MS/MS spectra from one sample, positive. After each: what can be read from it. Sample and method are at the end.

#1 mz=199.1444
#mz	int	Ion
55.0547	3.7
72.0811	100.0	C4H10N+
85.0285	2.8
100.0757	13.3	C5H10NO+ (C5H9NO lost)
126.1278	59.1	C8H16N+ (C2H3NO2 lost)
140.0468	2.7
154.1227	16.9	C9H16NO+ (CH3NO lost)
171.1493	39.1	C9H19N2O+ (CO lost)
177.1040	2.1
199.1441	52.3	C10H19N2O2+ (precursor)
ID: The ion is C10H19N2O2+. Observed at 2.1 min.

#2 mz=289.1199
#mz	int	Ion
70.0655	26.1	C4H8N+
84.0810	24.9	C5H10N+
86.0966	81.5	C5H12N+
158.0814	31.2	C7H12NO3+
170.0966	56.2	C12H12N+
176.0921	47.9
188.0706	19.8	C11H10NO2+
216.1022	100.0	C13H14NO2+ (C2H3NO2 lost)
272.0915	42.1	C15H14NO4+ (NH3 lost)
289.1189	32.7	C15H17N2O4+ (precursor)
ID: Likely formula C15H16N2O4 ([M+H]+, ion C15H17N2O4+). Observed at 2.0 min.
Chance of each structure for C15H16N2O4 [M+H]+: O=C(O)CCC1NC(C(=O)O)Cc2c1[nH]c1ccccc21, p=0.41; O=C(O)CCC1(C(=O)O)NCCc2c1[nH]c1ccccc21, p=0.04; none of these, p=0.55

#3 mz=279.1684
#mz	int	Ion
70.0655	8.4	C4H8N+
72.0811	5.4	C4H10N+
84.0809	10.7	C5H10N+
86.0966	15.8	C5H12N+
116.0706	5.5
120.0808	100.0	C8H10N+
132.1019	4.4	C6H14NO2+
166.0864	4.8
233.1682	6.0
279.1701	35.1	C15H23N2O3+ (precursor)
ID: Tentative: H-Phe-Leu-OH (C15H22N2O3, [M+H]+), CC(C)CC(NC(=O)C(N)Cc1ccccc1)C(=O)O, or a close isomer. The isomer Phenylalanylisoleucine (CCC(C)C(NC(=O)C(N)Cc1ccccc1)C(=O)O) fits about as well. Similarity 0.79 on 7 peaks. Observed at 2.0 min.

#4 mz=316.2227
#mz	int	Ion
70.0655	2.8
72.0811	2.1
84.0809	4.2	C5H10N+
86.0965	100.0	C5H12N+
132.1019	11.1	C6H14NO2+
157.1337	84.6	C8H17N2O+
158.1371	2.5
185.1285	29.6	C9H17N2O2+
203.1391	3.4
245.1860	3.5
ID: Likely formula C15H29N3O4 ([M+H]+, ion C15H30N3O4+). Observed at 2.2 min.
Chance of each structure for C15H29N3O4 [M+H]+: Ala-Ile-Ile, CCC(C)C(NC(=O)C(NC(=O)C(C)N)C(C)CC)C(=O)O, p=0.08; Ala-Ile-Leu, CCC(C)C(NC(=O)C(C)N)C(=O)NC(CC(C)C)C(=O)O, p=0.06; Ala-Leu-Ile, CCC(C)C(NC(=O)C(CC(C)C)NC(=O)C(C)N)C(=O)O, p=0.05; Ala-Leu-Leu, CC(C)CC(NC(=O)C(CC(C)C)NC(=O)C(C)N)C(=O)O, p=0.03; none of these, p=0.78

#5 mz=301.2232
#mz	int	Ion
70.0655	16.3	C4H8N+
86.0966	17.8	C5H12N+
115.0867	10.9	C5H11N2O+
116.0707	18.2	C5H10NO2+
143.1180	24.9	C7H15N2O+
158.0925	7.8	C6H12N3O2+
159.0919	15.2	C10H11N2+
203.1506	16.8	C8H19N4O2+ (C6H10O lost)
214.1439	23.0	C11H20NO3+ (C3H9N3 lost)
301.2230	100.0	C14H29N4O3+ (precursor)
ID: Likely formula C14H28N4O3 ([M+H]+, ion C14H29N4O3+). Observed at 2.1 min.

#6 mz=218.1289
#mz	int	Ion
84.0809	1.2
91.0542	6.6	C7H7+
97.1012	0.7
117.0699	4.7	C9H9+
134.0965	12.4	C9H12N+ (C3H4N2O lost)
148.1121	65.4	C10H14N+ (C2H2N2O lost)
149.1157	1.7
153.0911	0.9
190.1340	4.9	C11H16N3+ (CO lost)
218.1291	100.0	C12H16N3O+ (precursor)
ID: Likely formula C12H15N3O ([M+H]+, ion C12H16N3O+). Observed at 2.2 min.

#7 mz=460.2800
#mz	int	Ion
70.0655	18.3	C4H8N+
72.0811	14.7	C4H10N+
84.0809	22.2	C5H10N+
86.0965	100.0	C5H12N+
116.0706	11.9	C5H10NO2+
130.0499	26.0	C5H8NO3+
147.0764	65.8	C5H11N2O3+
173.1285	55.1	C8H17N2O2+
201.1233	37.0	C9H17N2O3+
260.1602	35.3	C11H22N3O4+
ID: Likely formula C20H37N5O7 ([M+H]+, ion C20H38N5O7+). Observed at 2.0 min.

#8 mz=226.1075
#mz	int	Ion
83.0857	11.1	C6H11+
121.1012	33.9
126.0914	25.4	C7H12NO+
134.0964	13.0	C9H12N+ (C2H4O4 lost)
152.1070	15.3	C9H14NO+ (C2H2O3 lost)
166.0863	21.4	C9H12NO2+ (C2H4O2 lost)
166.1226	8.8
180.1019	100.0	C10H14NO2+ (CH2O2 lost)
194.1176	42.7
198.1125	19.0	C10H16NO3+ (CO lost)
ID: Likely formula C11H15NO4 ([M+H]+, ion C11H16NO4+). Observed at 2.3 min.

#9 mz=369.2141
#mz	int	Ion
70.0654	3.1
72.0811	26.2	C4H10N+
84.0809	4.5	C5H10N+
86.0966	3.5
95.0605	2.4
110.0713	50.7	C5H8N3+
116.0706	2.8
156.0769	100.0	C6H10N3O2+
186.1489	14.1	C10H20NO2+
369.2188	22.3
ID: Likely formula C17H28N4O5 ([M+H]+, ion C17H29N4O5+). Observed at 2.3 min.

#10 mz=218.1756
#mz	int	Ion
72.0811	27.7	C4H10N+
84.0810	24.6	C5H10N+
86.0966	20.5	C5H12N+
119.0856	20.3	C9H11+ (C2H13NO3 lost)
120.0808	28.3	C8H10N+ (C3H14O3 lost)
137.0963	19.3	C9H13O+ (C2H11NO2 lost)
147.1169	20.4	C11H15+ (H9NO3 lost)
182.1540	100.0	C11H20NO+ (2 H2O lost)
200.1645	95.1	C11H22NO2+ (H2O lost)
218.1749	48.4	C11H24NO3+ (precursor)
ID: The ion is C11H24NO3+. Observed at 2.0 min.

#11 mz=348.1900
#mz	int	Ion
70.0655	63.4	C4H8N+
72.0811	66.1	C4H10N+
84.0810	100.0	C5H10N+
86.0966	87.6	C5H12N+
116.0707	45.0	C5H10NO2+
180.1019	45.5	C10H14NO2+
203.1210	42.1
211.0751	35.2
330.1808	49.9	C18H24N3O3+ (H2O lost)
348.1922	99.0	C18H26N3O4+ (precursor)
ID: The ion is C18H26N3O4+. Observed at 1.9 min.

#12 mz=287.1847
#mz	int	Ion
81.0701	16.3	C6H9+
95.0856	20.2	C7H11+
107.0855	16.4	C8H11+
109.1013	18.4	C8H13+
133.1013	19.2
193.1223	23.0	C12H17O2+ (C3H10O3 lost)
205.1588	17.1	C14H21O+ (CH6O4 lost)
233.1537	37.7	C15H21O2+ (3 H2O lost)
251.1639	100.0	C15H23O3+ (2 H2O lost)
269.1744	30.6	C15H25O4+ (H2O lost)
ID: C15H27O5+ fits the precursor and fragments; [M+H]+ of C15H26O5. Structure not assigned. Observed at 2.3 min.

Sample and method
Species: Homo sapiens
Acquired on: Q Exactive
Preparation in this study: Dry swabs extracted with ethanol-water (9:1) or methanol for urine, with sulfa drug internal standards; reverse-phase C18 LC-MS, positive electrospray, Q Exactive.
This injection: material: feces; extract: ethanol-water (9:1); method: C18 positive ESI, Q Exactive; clinical group: healthy
Study: Amerindians UrbanizationGradient
